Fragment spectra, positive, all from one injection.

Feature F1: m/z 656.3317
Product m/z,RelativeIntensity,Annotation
378.1668,219,C18H24N3O6+
360.1561,254,C18H22N3O5+
279.1708,59,C15H23N2O3+
278.1223,63,
277.1188,432,C14H17N2O4+
249.1239,385,C13H17N2O3+
215.1395,261,C10H19N2O3+
213.0877,96,C9H13N2O4+
187.1449,595,C9H19N2O2+
186.0921,76,C12H12NO+
166.0868,91,C9H12NO2+
136.0764,119,C8H10NO+
121.0846,86,
120.0813,1000,C8H10N+
102.0552,74,C4H8NO2+
86.0967,358,C5H12N+
84.0447,60,C4H6NO+
74.0604,80,C3H8NO+
-> Likely formula C33H45N5O9 ([M+H]+, ion C33H46N5O9+). Likely class: Carboxylic acids and derivatives. RT = 3.0 min.
Possible structures for C33H45N5O9 [M+H]+ (probability): CCC(C)C(NC(=O)C(NC(=O)C(CCC(=O)O)NC(=O)C(N)Cc1ccccc1)C(C)O)C(=O)NC(Cc1ccccc1)C(=O)O (in silico): 0.07; CC(C)CC(NC(=O)C(NC(=O)C(CCC(=O)O)NC(=O)C(N)Cc1ccccc1)C(C)O)C(=O)NC(Cc1ccccc1)C(=O)O (in silico): 0.06; not listed: 0.87

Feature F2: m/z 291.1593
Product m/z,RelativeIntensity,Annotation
291.1596,1000,C17H23O4+ (precursor)
246.1576,174,
245.1541,900,C16H21O2+ (CH2O2 lost)
229.1592,502,C16H21O+ (CH2O3 lost)
227.1435,793,C16H19O+ (CH2O2 + H2O lost)
199.1491,183,C15H19+ (C2H4O4 lost)
175.1124,179,C12H15O+
166.0867,306,
147.1174,173,C11H15+
145.1019,171,C11H13+
133.1019,171,C10H13+
107.0858,203,C8H11+
105.0703,211,C8H9+
97.0651,198,C6H9O+
95.0858,249,C7H11+
93.0701,198,C7H9+
91.0544,223,C7H7+
81.0702,233,C6H9+
-> Composition C17H23O4+; not identified further. RT = 3.2 min

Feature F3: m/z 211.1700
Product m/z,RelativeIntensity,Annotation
211.1700,172,C13H23O2+ (precursor)
193.1597,204,C13H21O+ (H2O lost)
175.1488,179,C13H19+ (2 H2O lost)
139.1124,264,C9H15O+ (C4H8O lost)
137.1332,80,C10H17+ (C3H6O2 lost)
135.1175,93,C10H15+ (C3H8O2 lost)
133.1019,107,C10H13+ (C3H10O2 lost)
125.0967,332,C8H13O+ (C5H10O lost)
123.1173,178,C9H15+ (C4H8O2 lost)
122.1050,96,
121.1017,1000,
119.0860,122,
107.0859,246,C8H11+
95.0858,90,C7H11+
93.0701,195,C7H9+
81.0702,252,C6H9+
71.0496,300,C4H7O+
57.0341,304,C3H5O+
-> Likely formula C13H22O2 ([M+H]+, ion C13H23O2+). RT = 3.0 min

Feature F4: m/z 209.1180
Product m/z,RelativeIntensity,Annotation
209.1181,271,C12H17O3+ (precursor)
191.1075,367,C12H15O2+ (H2O lost)
181.1230,228,C11H17O2+ (CO lost)
163.1121,501,C11H15O+ (CH2O2 lost)
149.0966,144,C10H13O+ (C2H4O2 lost)
145.1018,208,C11H13+ (CH2O2 + H2O lost)
135.1174,178,C10H15+ (C2H2O3 lost)
131.0862,146,C10H11+ (C2H6O3 lost)
121.1017,185,
111.0809,370,C7H11O+ (C5H6O2 lost)
111.0445,1000,C6H7O2+ (C6H10O lost)
107.0860,139,C8H11+
93.0701,236,C7H9+
84.9600,196,
83.0495,437,C5H7O+
81.0702,182,C6H9+
67.0547,276,C5H7+
55.0184,130,C3H3O+
-> Composition C12H17O3+; not identified further. RT = 3.0 min

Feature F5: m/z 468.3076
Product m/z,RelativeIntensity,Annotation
468.3076,350,C24H42N3O6+ (precursor)
345.1775,22,
344.1736,89,
157.0803,66,
156.0771,1000,C6H10N3O2+
125.0966,27,
111.0750,36,
110.0717,674,C5H8N3+
97.1015,21,
95.0606,36,
86.0966,29,
71.0859,23,
-> Likely formula C24H41N3O6 ([M+H]+, ion C24H42N3O6+). Likely class: Carboxylic acids and derivatives. RT = 3.0 min

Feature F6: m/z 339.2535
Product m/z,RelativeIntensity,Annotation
323.1493,299,
293.1389,216,
187.1489,285,
159.1172,155,C12H15+
153.0915,1000,C9H13O2+
135.1175,178,C10H15+
135.0811,234,C9H11O+
123.1173,160,C9H15+
121.1017,207,
119.0861,178,C9H11+
111.0808,416,C7H11O+
109.1016,313,C8H13+
109.0652,148,C7H9O+
107.0859,396,C8H11+
95.0857,326,C7H11+
93.0701,250,C7H9+
85.0651,157,C5H9O+
81.0702,322,C6H9+
-> Composition C20H35O4+; not identified further. RT = 3.1 min

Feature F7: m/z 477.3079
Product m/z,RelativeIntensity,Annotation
312.2284,53,C16H30N3O3+
279.1708,107,C15H23N2O3+
266.1587,60,
265.1551,275,C14H21N2O3+
214.1640,53,
213.1605,444,C11H21N2O2+
199.1448,100,C10H19N2O2+
186.1689,54,
185.1656,450,C10H21N2O+
184.0740,52,
171.1496,176,C9H19N2O+
166.0867,166,C9H12NO2+
120.0812,431,C8H10N+
110.0716,59,C5H8N3+
86.0966,1000,C5H12N+
84.0810,91,C5H10N+
72.0812,984,C4H10N+
70.0655,154,C4H8N+
-> Likely formula C25H40N4O5 ([M+H]+, ion C25H41N4O5+). Likely class: Polypeptides. RT = 2.8 min.
Possible structures for C25H40N4O5 [M+H]+ (probability): CCC(C)C(N)C(=O)NC(C(=O)NC(C(=O)NC(Cc1ccccc1)C(=O)O)C(C)C)C(C)C (in silico): 0.19; CC(C)CC(N)C(=O)NC(C(=O)NC(C(=O)NC(Cc1ccccc1)C(=O)O)C(C)C)C(C)C (in silico): 0.03; not listed: 0.78

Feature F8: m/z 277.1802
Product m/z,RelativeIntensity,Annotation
277.1803,1000,C17H25O3+ (precursor)
232.1782,128,
231.1748,635,C16H23O+ (CH2O2 lost)
213.1645,276,C16H21+ (CH2O2 + H2O lost)
173.1331,115,C13H17+
167.1071,74,C10H15O2+
157.1015,73,C12H13+
149.0965,80,C10H13O+
139.1124,137,C9H15O+
131.0861,74,C10H11+
123.0809,554,C8H11O+
121.1016,392,
121.0652,64,C8H9O+
111.0808,82,C7H11O+
109.0652,334,C7H9O+
97.0650,126,C6H9O+
95.0857,100,C7H11+
81.0702,84,C6H9+
-> Composition C17H25O3+; not identified further. RT = 3.2 min

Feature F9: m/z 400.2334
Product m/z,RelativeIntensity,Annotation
365.1964,175,C20H29O6+ (H2O + NH3 lost)
348.1894,86,
347.1859,358,C20H27O5+ (2 H2O + NH3 lost)
329.1755,199,C20H25O4+ (H9NO3 lost)
319.1911,160,C19H27O4+ (CH7NO3 lost)
301.1806,232,C19H25O3+ (CH9NO4 lost)
283.1698,250,C19H23O2+
243.1388,84,
168.1103,89,
167.1071,1000,C10H15O2+
161.0600,122,C10H9O2+
149.0966,141,C10H13O+
135.0811,135,C9H11O+
107.0859,344,C8H11+
86.0967,212,
84.0811,99,
72.0812,116,
70.0656,201,
-> Composition C20H34NO7+; not identified further. RT = 2.9 min

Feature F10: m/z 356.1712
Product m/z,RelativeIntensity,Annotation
339.1444,181,C17H23O7+ (NH3 lost)
294.1423,123,
293.1389,652,C16H21O5+ (CH5NO2 lost)
275.1283,65,C16H19O4+ (CH7NO3 lost)
154.0948,96,
153.0915,1000,C9H13O2+
135.1174,61,C10H15+
135.0810,123,C9H11O+
125.0966,62,C8H13O+
123.1173,65,C9H15+
121.1017,76,
109.1016,119,C8H13+
107.0859,150,C8H11+
95.0857,108,C7H11+
93.0701,64,C7H9+
86.0966,59,
81.0702,103,C6H9+
74.0717,95,
-> Likely formula C17H22O7 ([M+NH4]+, ion C17H26NO7+). RT = 3.1 min

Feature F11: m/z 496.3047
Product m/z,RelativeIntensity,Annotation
478.2937,31,
462.2682,71,
337.2532,54,
319.2427,31,
227.1435,22,
209.1333,21,
185.0775,54,
184.0741,1000,C5H15NO4P+
126.0225,104,
125.0004,48,C2H6O4P+
120.0813,20,
104.1073,160,C5H14NO+
86.0967,131,C5H12N+
60.0813,24,
-> Likely formula C23H46NO8P ([M+H]+, ion C23H47NO8P+). Likely class: Glycerophospholipids. RT = 3.2 min

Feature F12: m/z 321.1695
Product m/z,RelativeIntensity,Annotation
321.1698,58,C18H25O5+ (precursor)
303.1594,159,C18H23O4+ (H2O lost)
258.1577,80,
257.1541,399,C17H21O2+ (CH2O2 + H2O lost)
230.1625,197,
229.1592,1000,C16H21O+ (C2H4O4 lost)
217.1228,110,C14H17O2+
213.1645,87,C16H21+
211.1488,183,C16H19+
201.0920,53,C13H13O2+
173.1331,51,C13H17+
171.1173,280,C13H15+
169.1015,58,C13H13+
159.1172,57,C12H15+
157.1015,140,C12H13+
95.0857,61,C7H11+
93.0701,55,C7H9+
81.0702,69,C6H9+
-> Composition C18H25O5+; not identified further. RT = 3.2 min

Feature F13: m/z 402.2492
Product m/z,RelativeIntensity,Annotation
367.2122,1000,C20H31O6+ (H2O + NH3 lost)
349.2016,575,C20H29O5+ (2 H2O + NH3 lost)
331.1909,498,C20H27O4+ (H9NO3 lost)
303.1964,591,C19H27O3+ (CH9NO4 lost)
285.1856,445,C19H25O2+
167.1072,773,C10H15O2+
153.0916,312,C9H13O2+
151.0758,299,C9H11O2+
149.0966,323,C10H13O+
133.1018,280,C10H13+
121.1018,320,
119.0860,300,C9H11+
109.1016,317,C8H13+
107.0859,549,C8H11+
95.0858,382,C7H11+
93.0701,315,C7H9+
86.0967,346,
81.0702,412,C6H9+
-> Composition C20H36NO7+; not identified further. RT = 3.1 min

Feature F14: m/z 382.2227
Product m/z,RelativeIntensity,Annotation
365.1964,212,C20H29O6+ (NH3 lost)
349.2019,248,
348.1894,229,
347.1860,1000,C20H27O5+ (H2O + NH3 lost)
331.1910,327,
329.1755,385,C20H25O4+ (2 H2O + NH3 lost)
319.1912,198,C19H27O4+ (CH5NO2 lost)
301.1805,667,C19H25O3+ (CH7NO3 lost)
289.1804,213,C18H25O3+ (C2H7NO3 lost)
285.1855,465,C19H25O2+ (CH7NO4 lost)
283.1699,480,C19H23O2+ (CH9NO4 lost)
267.1750,200,C19H23O+
241.1592,287,C17H21O+
225.1643,203,C17H21+
201.1284,230,C14H17O+
167.1071,483,C10H15O2+
149.0965,200,C10H13O+
107.0859,443,C8H11+
-> Likely formula C20H28O6 ([M+NH4]+, ion C20H32NO6+). RT = 3.0 min

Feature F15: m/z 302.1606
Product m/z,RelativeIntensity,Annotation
267.1234,261,C14H19O5+ (H2O + NH3 lost)
249.1126,769,C14H17O4+ (2 H2O + NH3 lost)
241.1441,268,C13H21O4+ (CH3NO2 lost)
223.1333,1000,C13H19O3+ (CH5NO3 lost)
205.1230,846,C13H17O2+ (CH7NO4 lost)
203.1078,222,C13H15O2+ (CH9NO4 lost)
193.0868,307,C11H13O3+
180.1025,645,C10H14NO2+
167.1071,214,C10H15O2+
149.0966,526,C10H13O+
137.0604,212,C8H9O2+
121.1016,364,
119.0861,250,C9H11+
107.0859,283,C8H11+
95.0857,273,C7H11+
95.0494,217,C6H7O+
93.0701,235,C7H9+
81.0702,260,C6H9+
-> Composition C14H24NO6+; not identified further. RT = 2.9 min

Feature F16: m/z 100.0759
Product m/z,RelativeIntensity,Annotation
100.0759,740,C5H10NO+ (precursor)
84.0527,33,
83.0494,596,C5H7O+ (NH3 lost)
72.0811,45,C4H10N+ (CO lost)
72.0448,22,
60.0449,1000,C2H6NO+ (C3H4 lost)
59.0609,81,
58.0738,30,
57.0704,622,C4H9+ (HNCO lost)
56.9654,20,
56.0582,34,
56.0500,21,
55.0548,752,C4H7+ (CH3NO lost)
-> Composition C5H10NO+; not identified further. RT = 2.8 min

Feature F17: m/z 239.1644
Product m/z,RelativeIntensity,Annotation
221.1541,973,C14H21O2+ (H2O lost)
193.1596,486,C13H21O+ (CH2O2 lost)
175.1488,470,C13H19+ (CH2O2 + H2O lost)
161.1328,566,C12H17+ (C2H6O3 lost)
137.0968,511,C9H13O+
133.1018,593,C10H13+
123.0809,813,C8H11O+
121.1017,524,
119.0860,984,C9H11+
113.0601,524,C6H9O2+
109.1016,708,C8H13+
105.0702,570,C8H9+
95.0857,1000,C7H11+
93.0701,602,C7H9+
87.0443,798,C4H7O2+
81.0702,641,C6H9+
69.0703,623,C5H9+
67.0547,941,C5H7+
-> Composition C14H23O3+; not identified further. RT = 2.8 min

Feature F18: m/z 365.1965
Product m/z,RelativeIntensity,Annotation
365.1950,447,C20H29O6+ (precursor)
349.2014,432,
347.1859,1000,C20H27O5+ (H2O lost)
331.1910,596,
329.1753,492,C20H25O4+ (2 H2O lost)
319.1910,688,C19H27O4+ (CH2O2 lost)
313.1805,442,
301.1804,953,C19H25O3+ (CH2O2 + H2O lost)
289.1803,720,C18H25O3+ (C2H4O3 lost)
285.1855,587,C19H25O2+ (CH4O4 lost)
283.1698,712,C19H23O2+ (CH6O4 lost)
267.1748,911,C19H23O+ (CH6O5 lost)
243.1749,396,C17H23O+
241.1591,543,C17H21O+
151.0758,390,C9H11O2+
107.0859,641,C8H11+
95.0857,445,C7H11+
81.0702,429,C6H9+
-> Composition C20H29O6+; not identified further. RT = 3.1 min

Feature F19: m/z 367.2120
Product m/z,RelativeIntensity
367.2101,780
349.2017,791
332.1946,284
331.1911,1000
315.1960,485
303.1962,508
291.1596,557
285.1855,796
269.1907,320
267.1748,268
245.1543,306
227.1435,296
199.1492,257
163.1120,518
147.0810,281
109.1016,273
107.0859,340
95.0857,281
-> No annotation. RT = 3.0 min

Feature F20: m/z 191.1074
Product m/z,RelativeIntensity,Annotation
191.1075,895,C12H15O2+ (precursor)
173.0968,352,C12H13O+ (H2O lost)
164.1155,122,
163.1121,1000,C11H15O+ (CO lost)
149.0966,158,C10H13O+ (C2H2O lost)
147.1175,184,C11H15+ (CO2 lost)
146.0607,876,
145.1018,451,C11H13+ (CH2O2 lost)
135.1175,208,C10H15+ (C2O2 lost)
131.0862,308,C10H11+ (C2H4O2 lost)
128.0199,131,
121.1017,228,
119.0861,154,C9H11+ (C3H4O2 lost)
107.0859,198,C8H11+ (C4H4O2 lost)
93.0702,190,C7H9+ (C5H6O2 lost)
91.0544,144,C7H7+
79.0546,118,C6H7+
67.0547,116,C5H7+
-> Composition C12H15O2+; not identified further. RT = 3.0 min

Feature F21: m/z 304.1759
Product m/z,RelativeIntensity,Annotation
287.2012,137,
269.1391,131,C14H21O5+ (H2O + NH3 lost)
259.2063,186,
251.1283,168,C14H19O4+ (2 H2O + NH3 lost)
241.1956,148,
225.1490,272,C13H21O3+ (CH5NO3 lost)
195.1026,241,C11H15O3+
187.1337,195,C10H19O3+
167.1072,91,C10H15O2+
157.0863,190,C8H13O3+
151.1122,189,C10H15O+
124.1207,105,
123.1173,1000,C9H15+
121.1017,152,
109.1016,185,C8H13+
95.0858,156,C7H11+
93.0701,175,C7H9+
81.0702,193,C6H9+
-> Likely formula C14H22O6 ([M+NH4]+, ion C14H26NO6+). RT = 3.1 min

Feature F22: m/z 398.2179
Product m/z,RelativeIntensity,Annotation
381.1917,305,C20H29O7+ (NH3 lost)
363.1810,1000,C20H27O6+ (H2O + NH3 lost)
347.1860,356,
345.1702,665,C20H25O5+ (2 H2O + NH3 lost)
335.1857,316,C19H27O5+ (CH5NO2 lost)
317.1753,767,C19H25O4+ (CH7NO3 lost)
301.1805,426,C19H25O3+ (CH7NO4 lost)
299.1648,564,C19H23O3+ (CH9NO4 lost)
271.1699,331,C18H23O2+
255.1750,273,C18H23O+
191.1074,402,C12H15O2+
167.1072,342,C10H15O2+
167.0707,410,C9H11O3+
147.1175,287,C11H15+
119.0861,259,C9H11+
107.0858,348,C8H11+
86.0966,419,
81.0702,278,C6H9+
-> Composition C20H32NO7+; not identified further. RT = 3.1 min

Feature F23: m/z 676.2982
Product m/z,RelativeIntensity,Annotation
364.1512,81,C17H22N3O6+
346.1405,93,C17H20N3O5+
313.1551,39,
278.1223,39,
277.1189,178,C14H17N2O4+
249.1239,190,C13H17N2O3+
235.1081,155,C12H15N2O3+
208.1172,54,
207.1135,327,C11H15N2O2+
186.0923,43,C12H12NO+
166.0868,95,C9H12NO2+
136.0763,38,
121.0846,71,
120.0813,1000,C8H10N+
102.0554,56,C4H8NO2+
86.0967,282,C5H12N+
72.0812,84,C4H10N+
70.0656,191,C4H8N+
-> Likely formula C35H41N5O9 ([M+H]+, ion C35H42N5O9+). Likely class: Carboxylic acids and derivatives. RT = 3.1 min.
Possible structures for C35H41N5O9 [M+H]+ (probability): NC(Cc1ccccc1)C(=O)NC(CCC(=O)O)C(=O)NC(CO)C(=O)NC(Cc1ccccc1)C(=O)NC(Cc1ccccc1)C(=O)O (in silico): 0.19; NC(CO)C(=O)NC(Cc1ccccc1)C(=O)NC(CCC(=O)O)C(=O)NC(Cc1ccccc1)C(=O)NC(Cc1ccccc1)C(=O)O (in silico): 0.03; not listed: 0.78

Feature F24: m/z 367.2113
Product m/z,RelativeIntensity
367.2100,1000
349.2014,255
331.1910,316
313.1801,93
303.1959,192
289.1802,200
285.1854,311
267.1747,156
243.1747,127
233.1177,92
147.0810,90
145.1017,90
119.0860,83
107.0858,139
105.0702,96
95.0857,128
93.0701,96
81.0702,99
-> Unknown. RT = 2.9 min

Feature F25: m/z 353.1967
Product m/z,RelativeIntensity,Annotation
335.1860,73,C19H27O5+ (H2O lost)
307.1909,182,C18H27O4+ (CH2O2 lost)
305.2116,119,
289.1803,186,C18H25O3+ (CH2O2 + H2O lost)
261.1853,66,C17H25O2+ (C2H4O4 lost)
259.2061,66,
168.1104,108,
167.1071,1000,C10H15O2+
155.1070,73,C9H15O2+
153.0914,225,C9H13O2+
149.0965,125,C10H13O+
141.0917,74,C8H13O2+
137.0968,134,C9H13O+
121.1016,112,
109.1015,86,C8H13+
107.0858,536,C8H11+
95.0857,91,C7H11+
81.0701,72,C6H9+
-> Composition C19H29O6+; not identified further. RT = 3.2 min

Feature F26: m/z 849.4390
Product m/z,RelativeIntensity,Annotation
388.2273,90,
387.2246,516,
316.1508,293,C13H22N3O6+
282.1816,241,C14H24N3O3+
235.1082,115,C12H15N2O3+
219.1345,131,C9H19N2O4+
201.1244,458,C9H17N2O3+
185.1292,93,C9H17N2O2+
173.1291,754,C8H17N2O2+
170.1010,105,
169.0976,1000,C8H13N2O2+
167.0817,70,C8H11N2O2+
157.1340,77,C8H17N2O+
141.1029,509,C7H13N2O+
120.0813,338,C8H10N+
86.0967,646,C5H12N+
72.0812,98,C4H10N+
70.0656,767,C4H8N+
-> Composition C39H61N8O13+; not identified further. Likely class: Polypeptides. RT = 2.9 min

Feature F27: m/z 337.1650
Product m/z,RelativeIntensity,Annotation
319.1546,1000,C18H23O5+ (H2O lost)
291.1595,265,C17H23O4+ (CH2O2 lost)
273.1490,523,C17H21O3+ (CH2O2 + H2O lost)
255.1385,372,C17H19O2+ (CH6O4 lost)
245.1541,310,C16H21O2+ (C2H4O4 lost)
231.1385,256,C15H19O2+
229.1592,514,C16H21O+
227.1435,650,C16H19O+
139.0760,242,C8H11O2+
124.0763,366,
123.1173,314,C9H15+
119.0860,248,C9H11+
111.0808,472,C7H11O+
109.1016,349,C8H13+
107.0859,335,C8H11+
95.0857,327,C7H11+
93.0701,288,C7H9+
81.0702,315,C6H9+
-> Likely formula C18H24O6 ([M+H]+, ion C18H25O6+). RT = 3.0 min

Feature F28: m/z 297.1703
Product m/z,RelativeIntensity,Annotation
279.1599,38,
261.1492,49,C16H21O3+ (2 H2O lost)
252.1682,38,
251.1796,30,
251.1649,198,C15H23O3+ (CH2O2 lost)
243.1385,36,
234.1575,167,
233.1542,1000,C15H21O2+ (CH2O2 + H2O lost)
216.1470,32,
215.1436,185,C15H19O+ (CH6O4 lost)
197.1335,123,C15H17+
173.1331,61,C13H17+
171.1173,33,
145.1018,42,C11H13+
121.1017,131,
119.0861,44,C9H11+
105.0703,43,C8H9+
81.0702,31,
-> Likely formula C16H24O5 ([M+H]+, ion C16H25O5+). RT = 3.2 min

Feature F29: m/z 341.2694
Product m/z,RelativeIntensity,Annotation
307.1548,85,
289.1803,85,
133.1018,92,C10H13+
125.0967,80,C8H13O+
123.1174,112,C9H15+
121.1017,127,
119.0861,81,C9H11+
111.0809,1000,C7H11O+
109.1016,119,C8H13+
107.0859,142,C8H11+
105.0703,86,C8H9+
99.0807,84,C6H11O+
97.0651,78,C6H9O+
95.0858,209,C7H11+
93.0701,149,C7H9+
85.0651,277,C5H9O+
81.0702,182,C6H9+
69.0704,98,C5H9+
-> Likely formula C20H36O4 ([M+H]+, ion C20H37O4+). RT = 3.0 min

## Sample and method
Sample origin: Mus musculus
Instrument: Q Exactive
Study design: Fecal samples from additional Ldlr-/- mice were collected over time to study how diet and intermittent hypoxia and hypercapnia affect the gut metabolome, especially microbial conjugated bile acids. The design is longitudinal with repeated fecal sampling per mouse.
Material: feces
Data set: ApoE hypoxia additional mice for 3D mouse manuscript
